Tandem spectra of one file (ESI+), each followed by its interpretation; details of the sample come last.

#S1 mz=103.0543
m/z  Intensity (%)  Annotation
51.0236  12  C4H3+
77.0390  100  C6H5+
103.0544  17  C8H7+ precursor
Annotation?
Composition C8H7+; not identified further. Eluted at 3.1 min.

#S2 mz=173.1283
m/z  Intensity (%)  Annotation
40.0311  17
44.0501  14  C2H6N+
56.0565  25
58.0652  13  C3H8N+
60.0519  14
67.0556  9
69.0455  21  C3H5N2+
70.0651  100  C4H8N+
80.0433  28
82.0657  18  C5H8N+
83.9531  12
84.0420  6
85.0270  15
94.9571  11
94.9802  24
103.0059  10
109.9663  4
116.0694  19  C5H10NO2+
126.9940  12
127.0834  20
131.9292  17
144.8922  3
Identity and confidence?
Likely formula C8H16N2O2 ([M+H]+, ion C8H17N2O2+). Eluted at 1.1 min.

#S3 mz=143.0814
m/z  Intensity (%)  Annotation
42.0338  5  C2H4N+
46.0648  10  C2H8N+
53.0373  9  C4H5+
55.0170  2
56.0498  21  C3H6N+
58.0276  5  C2H4NO+
58.0653  100  C3H8N+
70.0280  3
70.0639  17  C4H8N+
72.0801  2
82.0635  4
82.9955  9
83.9301  4
84.0809  40  C5H10N+
87.0623  5
97.0437  4
97.0762  7  C5H9N2+
98.0830  9
98.0928  9
114.0247  5
124.0769  5
125.0708  6  C6H9N2O+
Which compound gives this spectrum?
Likely formula C6H10N2O2 ([M+H]+, ion C6H11N2O2+). Eluted at 0.9 min.

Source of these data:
Species: Homo sapiens
Mass spectrometer: 6545 Q-TOF LC/MS
Method: reversed-phase LC
Dose: 5 uL injection
Title: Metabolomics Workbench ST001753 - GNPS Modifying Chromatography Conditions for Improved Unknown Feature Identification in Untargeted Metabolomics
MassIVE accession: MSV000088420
